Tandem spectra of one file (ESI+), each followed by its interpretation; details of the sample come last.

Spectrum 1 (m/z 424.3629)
57.0695 10 C4H9+
71.0851 18 C5H11+
73.0642 4 C4H9O+
85.1007 16 C6H13+
89.0591 100
97.1003 5 C7H13+
99.1165 6 C7H15+
107.0695 12 C4H11O3+
130.0860 7
133.0854 92
151.0960 11 C6H15O4+
169.1956 6
177.1113 16
195.1218 8 C8H19O5+
239.1484 25 C10H23O6+
257.2476 5
407.3356 6 C22H47O6+ (NH3 lost)
-> [M+NH4]+ of C22H46O6: Laureth-5, CCCCCCCCCCCCOCCOCCOCCOCCOCCO, or an isomer much like it. Likely class: Organooxygen compounds. Estimated probability 0.93. RT = 616 s.
Ranked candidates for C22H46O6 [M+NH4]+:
- Laureth-5, CCCCCCCCCCCCOCCOCCOCCOCCOCCO (0.34)
- CCCCCC(C)CCCCCOCCOCCOCCOCCOCCO (0.07)
- CCCCCCCCC(C)CCOCCOCCOCCOCCOCCO (0.06)
- CCCCCCC(C)CCCCOCCOCCOCCOCCOCCO (0.03)
- something else (0.50)

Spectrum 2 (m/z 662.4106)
83.0850 3
97.1006 13 C7H13+
107.0849 9 C8H11+
117.0538 4 C5H9O3+
125.0955 51 C8H13O+
135.0799 13 C9H11O+
143.1060 5 C8H15O2+
153.0905 20 C9H13O2+
157.1217 12 C9H17O2+
171.1009 8 C9H15O3+
189.1116 9 C9H17O4+
203.1272 98 C10H19O4+
227.1263 5 C12H19O4+
259.1530 6 C13H23O5+
411.2361 12 C22H35O7+
429.2449 4
443.2623 100 C23H39O8+
613.3545 7 C32H53O11+ (CH7NO lost)
-> Ion C33H60NO12+, likely [M+NH4]+ of C33H56O12; structure open. Estimated probability 0.99. RT = 621 s.
Ranked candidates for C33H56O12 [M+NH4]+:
- COC(=O)CCCCCCCC(=O)OCC(COC(=O)CCCCCCCC(=O)OC)OC(=O)CCCCCCCC(=O)OC (in silico) (0.17)
- something else (0.83)

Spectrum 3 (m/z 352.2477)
247.1322 21
303.1945 100 C19H27O3+ (CH7NO lost)
-> Ion formula C20H34NO4+; adduct and structure open. Estimated probability 0.93. RT = 622 s.
Ranked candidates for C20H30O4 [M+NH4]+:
- methyl 4-(11-methoxy-11-oxoundecyl)benzoate, COC(=O)CCCCCCCCCCc1ccc(C(=O)OC)cc1 (0.27)
- something else (0.73)

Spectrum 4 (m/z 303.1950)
57.0695 8 C4H9+
95.0848 1 C7H11+
107.0844 1 C8H11+
121.1002 1 C9H13+
133.1002 1 C10H13+
135.1158 1 C10H15+
147.1154 1 C11H15+
159.1160 1 C12H15+
161.1318 1 C12H17+
163.0746 17 C10H11O2+
175.1472 1 C13H19+
187.1104 1 C13H15O+
201.1265 1 C14H17O+
219.1370 7 C14H19O2+ (C5H8O lost)
243.1360 1 C16H19O2+ (C3H8O lost)
247.1312 5 C15H19O3+ (C4H8 lost)
247.1685 1 C16H23O2+ (C3H4O lost)
257.1876 1
285.1837 2 C19H25O2+ (H2O lost)
285.2201 3
292.0306 1
303.1948 100 C19H27O3+ (precursor)
-> Ion formula C19H27O3+; adduct and structure open. Estimated probability 1.00. RT = 623 s

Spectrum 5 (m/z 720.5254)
57.0695 15 C4H9+
87.0435 24 C4H7O2+
89.0591 17
121.0644 11 C8H9O+
131.0695 10 C6H11O3+
133.0853 17
147.0798 20 C10H11O+
149.0953 9 C10H13O+
163.1117 6 C11H15O+
165.0905 12 C10H13O2+
167.1065 4 C10H15O2+
175.0965 6 C8H15O4+
191.1065 5 C12H15O2+
193.1221 6 C12H17O2+
207.1374 4 C13H19O2+
233.1892 58 C16H25O+
247.2053 5 C17H27O+
259.2049 8 C18H27O+
273.2209 4 C19H29O+
275.2371 6
277.2151 100 C18H29O2+
371.1618 10
-> Ion C38H74NO11+, likely [M+NH4]+ of C38H70O11; structure open. Estimated probability 0.91. RT = 623 s

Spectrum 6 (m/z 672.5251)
57.0694 9 C4H9+
59.0487 100 C3H7O+
89.0588 10 C4H9O2+
101.0962 7 C6H13O+
103.0387 6 C4H7O3+
104.1069 6
115.1111 44 C7H15O+
117.0903 40 C6H13O2+
133.0860 7 C6H13O3+
173.1528 72 C10H21O2+
175.1330 5 C9H19O3+
231.1956 6
-> Ion C34H74NO11+, likely [M+NH4]+ of C34H70O11; structure open. Likely class: Organooxygen compounds. Estimated probability 0.96. RT = 624 s.
Ranked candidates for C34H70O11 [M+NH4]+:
- CCCCOC(C)COC(C)COC(C)COC(C)COC(C)COC(C)COC(C)COC(C)COC(C)COC(C)CO (0.20)
- CCCCOCC(C)OCC(C)OCC(C)OCC(C)OCC(C)OCC(C)OCC(C)OCC(C)OCC(C)OCC(C)O (in silico) (0.18)
- something else (0.62)

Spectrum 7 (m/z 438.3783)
71.0851 7 C5H11+
85.1008 6 C6H13+
89.0591 77
95.0851 3
107.0696 10 C4H11O3+
109.1007 3
113.0955 3
117.0906 3
130.0854 7
133.0853 100
145.1002 3
151.0958 13 C6H15O4+
177.1112 15
195.1226 11 C8H19O5+
227.2007 11
239.1481 78 C10H23O6+
313.1410 3
420.2941 7
-> Ion C23H52NO6+, likely [M+NH4]+ of C23H48O6; structure open. Likely class: Organooxygen compounds. Estimated probability 0.94. RT = 630 s.
Ranked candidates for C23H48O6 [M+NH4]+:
- 2-[2-[2-[2-(2-tridecoxyethoxy)ethoxy]ethoxy]ethoxy]ethanol, CCCCCCCCCCCCCOCCOCCOCCOCCOCCO (0.22)
- CCCCCCCCCCCC(C)OCCOCCOCCOCCOCCO (in silico) (0.05)
- something else (0.73)

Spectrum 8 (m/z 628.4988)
87.0435 7 C4H7O2+
89.0591 95 C4H9O2+
107.0697 10 C4H11O3+
130.0857 8
131.0696 4
133.0853 100 C6H13O3+
177.1115 24 C8H17O4+
-> Ion formula probably C32H70NO10+. Likely class: Organooxygen compounds. Estimated probability 0.82. RT = 640 s

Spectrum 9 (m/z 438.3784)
57.0695 8 C4H9+
71.0851 16 C5H11+
73.0644 4
85.1007 15 C6H13+
89.0592 100
97.1007 4
99.1164 3
107.0697 11 C4H11O3+
111.1162 3
117.0904 3
130.0856 8
133.0855 99
151.0960 12 C6H15O4+
177.1115 21
195.1224 9 C8H19O5+
239.1483 47 C10H23O6+
257.2461 7
407.3352 17 C22H47O6+ (CH5N lost)
-> Ion C23H52NO6+, likely [M+NH4]+ of C23H48O6; structure open. Likely class: Organooxygen compounds. Estimated probability 0.93. RT = 655 s.
Ranked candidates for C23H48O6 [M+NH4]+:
- 2-[2-[2-[2-(2-tridecoxyethoxy)ethoxy]ethoxy]ethoxy]ethanol, CCCCCCCCCCCCCOCCOCCOCCOCCOCCO (0.22)
- CCCCCCCCCCCC(C)OCCOCCOCCOCCOCCO (in silico) (0.05)
- something else (0.73)

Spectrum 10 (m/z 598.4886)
57.0694 9 C4H9+
71.0850 18 C5H11+
73.0642 6 C4H9O+
83.0850 4 C6H11+
85.1006 18 C6H13+
87.0436 4 C4H7O2+
89.0591 100
97.1006 7 C7H13+
99.1162 3
107.0696 12 C4H11O3+
111.1163 5 C8H15+
117.0905 6 C6H13O2+
130.0856 10
133.0853 93
151.0963 3
177.1114 25
-> Ion formula C31H68NO9+; adduct and structure open. Estimated probability 1.00. RT = 660 s

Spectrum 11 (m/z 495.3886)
57.0694 11 C4H9+
71.0850 19 C5H11+
73.0643 5 C4H9O+
85.1006 19 C6H13+
87.0434 5 C4H7O2+
89.0590 100 C4H9O2+
97.1004 3
107.0696 10 C4H11O3+
117.0904 5 C6H13O2+
130.0855 10
133.0852 64 C6H13O3+
177.1113 12 C8H17O4+
-> Ion formula C26H55O8+; adduct and structure open. Likely class: Organooxygen compounds. Estimated probability 0.99. RT = 673 s

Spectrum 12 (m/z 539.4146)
57.0695 12 C4H9+
71.0851 19 C5H11+
73.0643 6 C4H9O+
85.1007 19 C6H13+
87.0436 5 C4H7O2+
89.0592 100 C4H9O2+
97.1007 4
107.0697 10 C4H11O3+
117.0906 6 C6H13O2+
130.0858 9
133.0854 62 C6H13O3+
177.1116 12 C8H17O4+
-> Ion formula C28H59O9+; adduct and structure open. Likely class: Organooxygen compounds. Estimated probability 1.00. RT = 676 s

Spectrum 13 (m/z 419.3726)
57.0696 9 C4H9+
71.0851 20 C5H11+
81.0692 5 C6H9+
83.0849 7 C6H11+
85.1008 19 C6H13+
89.0592 100
95.0847 6 C7H11+
97.1003 5 C7H13+
107.0698 17 C4H11O3+
109.1007 14 C8H13+
111.1161 5 C8H15+
123.1160 4 C9H15+
127.1114 13 C8H15O+
130.0854 11
133.0854 57
137.1317 4 C10H17+
151.0963 14 C6H15O4+
177.1129 7
195.1223 22 C8H19O5+
265.1585 9
387.2676 6
401.2834 4
-> Ion C24H51O5+, likely [M+H]+ of C24H50O5; structure open. Likely class: Organooxygen compounds. Estimated probability 0.94. RT = 679 s.
Ranked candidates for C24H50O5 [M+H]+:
- 2-[2-[2-(2-hexadecoxyethoxy)ethoxy]ethoxy]ethanol, CCCCCCCCCCCCCCCCOCCOCCOCCOCCO (0.49)
- something else (0.51)

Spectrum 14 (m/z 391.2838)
69.0695 18 C5H9+
81.0697 16 C6H9+
89.0591 18
95.0853 28 C7H11+
107.0853 19 C8H11+
109.1010 28 C8H13+
121.1004 18 C9H13+
123.1158 50 C9H15+
149.0223 100 C8H5O3+
149.1315 18 C11H17+
161.1319 26 C12H17+
167.0329 19 C8H7O4+
173.0957 32 C12H13O+
175.1479 16 C13H19+
177.1631 18 C13H21+
249.1619 16
267.1719 26
373.3468 29
376.2738 18
377.0413 21
379.0524 17
384.0001 30
-> Ion formula C24H39O4+; adduct and structure open. Estimated probability 0.94. RT = 684 s.
Ranked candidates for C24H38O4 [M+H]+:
- COC(=O)CC(=O)OCC=C(C)CCC1C(C)=CCC2C(C)(C)CCCC12C (0.05)
- CC1=CC2CC(C)=C(CCC3(C)CCC(C(C)C(=O)O)OO3)C(C)(C)C2CC1 (0.05)
- something else (0.90)

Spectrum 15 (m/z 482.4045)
57.0695 7 C4H9+
71.0851 17 C5H11+
73.0644 4
85.1006 17 C6H13+
87.0436 3
89.0592 100
99.1163 4
107.0698 13 C4H11O3+
111.1161 3
130.0858 12
133.0853 99
151.0961 4 C6H15O4+
177.1115 26
195.1225 7 C8H19O5+
239.1482 7 C10H23O6+
271.2632 4
283.1744 15 C12H27O7+
465.3821 3
-> Ion C25H56NO7+, likely [M+NH4]+ of C25H52O7; structure open. Likely class: Organooxygen compounds. Estimated probability 0.98. RT = 718 s.
Ranked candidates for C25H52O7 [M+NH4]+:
- CCCCCCCCCCCCCOCCOCCOCCOCCOCCOCCO (0.30)
- CC(C)CCCCCCCCCCOCCOCCOCCOCCOCCOCCO (0.11)
- something else (0.59)

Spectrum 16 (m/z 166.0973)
124.0863 100 C6H10N3+ (C2H2O lost)
125.0703 9 C6H9N2O+ (C2H3N lost)
166.0968 99 C8H12N3O+ (precursor)
-> Ion C8H12N3O+, likely [M+H]+ of C8H11N3O; structure open. Likely class: Organonitrogen compounds. Estimated probability 1.00. RT = 731 s.
Ranked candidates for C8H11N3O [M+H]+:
- N-(4,6-dimethylpyrimidin-2-yl)acetamide, CC(=O)Nc1nc(C)cc(C)n1 (0.05)
- N-(2,5-dimethylpyrimidin-4-yl)acetamide, CC(=O)Nc1nc(C)ncc1C (in silico) (0.05)
- something else (0.90)

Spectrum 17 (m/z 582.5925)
58.0700 5
58.0856 5
78.1071 5
144.9173 6
154.9399 5
162.9838 5
187.8695 6
258.9275 6
274.1690 6
276.1563 5
281.2934 30 C18H37N2+
282.2777 100 C18H36NO+
287.9588 7
299.3040 58 C18H39N2O+
402.7429 5
497.2877 14
563.2300 5
-> Ion formula C36H76N3O2+; adduct and structure open. Another ion of the same compound would help confirm this. Estimated probability 0.98. RT = 781 s

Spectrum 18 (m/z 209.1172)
111.0441 4 C6H7O2+ (C6H10O lost)
121.0645 4 C8H9O+ (C4H8O2 lost)
121.1000 5 C9H13+ (C3H4O3 lost)
128.9091 3
135.0798 6 C9H11O+ (C3H6O2 lost)
149.0590 7 C9H9O2+ (C3H8O lost)
149.0957 11 C10H13O+ (C2H4O2 lost)
151.0750 4 C9H11O2+ (C3H6O lost)
153.0541 5 C8H9O3+ (C4H8 lost)
163.0749 9 C10H11O2+ (C2H6O lost)
163.1118 9 C11H15O+ (CH2O2 lost)
167.0697 4 C9H11O3+ (C3H6 lost)
167.1063 6 C10H15O2+ (C2H2O lost)
167.9504 5
181.0488 4
181.0997 5
181.1218 4 C11H17O2+ (CO lost)
191.0697 5
191.1063 12 C12H15O2+ (H2O lost)
191.1425 6
203.9380 9
209.1166 100 C12H17O3+ (precursor)
-> Ion formula C12H17O3+; adduct and structure open. Estimated probability 0.96. RT = 879 s

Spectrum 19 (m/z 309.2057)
65.0010 4 C4HO+
85.0280 17 C4H5O2+
96.0552 4
115.0383 40 C5H7O3+
161.0960 8 C11H13O+
165.0538 8 C9H9O3+
167.0708 5
175.1114 8 C12H15O+
193.1219 18 C12H17O2+
197.0806 6 C10H13O4+
203.1070 12
211.0948 4 C11H15O4+ (C7H14 lost)
219.1395 4
221.1165 100 C13H17O3+ (C5H12O lost)
235.1313 6 C14H19O3+ (C4H10O lost)
245.1167 4
253.1429 88 C14H21O4+ (C4H8 lost)
263.1284 4
273.1494 4
279.8935 4
298.2281 4
309.2057 16 C18H29O4+ (precursor)
-> Ion C18H29O4+, likely [M+H]+ of C18H28O4; structure open. Estimated probability 0.91. RT = 895 s

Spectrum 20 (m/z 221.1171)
133.1008 5 C10H13+ (C3H4O3 lost)
137.0592 5 C8H9O2+ (C5H8O lost)
147.0799 7 C10H11O+ (C3H6O2 lost)
147.1163 4 C11H15+ (C2H2O3 lost)
161.0596 7 C10H9O2+ (C3H8O lost)
161.0955 14 C11H13O+ (C2H4O2 lost)
161.1325 3
163.0750 5 C10H11O2+ (C3H6O lost)
165.0541 10 C9H9O3+ (C4H8 lost)
165.0908 4 C10H13O2+ (C3H4O lost)
175.0748 7 C11H11O2+ (C2H6O lost)
175.1109 14 C12H15O+ (CH2O2 lost)
175.1483 3
179.0704 4 C10H11O3+ (C3H6 lost)
179.1060 12 C11H15O2+ (C2H2O lost)
193.0863 9
193.1222 7 C12H17O2+ (CO lost)
203.0687 7
203.1059 15 C13H15O2+ (H2O lost)
203.1425 5
211.0541 3
221.1150 100 C13H17O3+ (precursor)
-> Ion formula C13H17O3+; adduct and structure open. Estimated probability 1.00. RT = 901 s

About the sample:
Source given for the study: environmental samples
Mass spectrometer: LTQ Orbitrap Elite
Method: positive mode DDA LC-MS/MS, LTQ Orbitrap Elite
Material: seawater dissolved organic matter
Extract: PPL solid-phase extraction
Setting: coastal pier, diel sampling
Title: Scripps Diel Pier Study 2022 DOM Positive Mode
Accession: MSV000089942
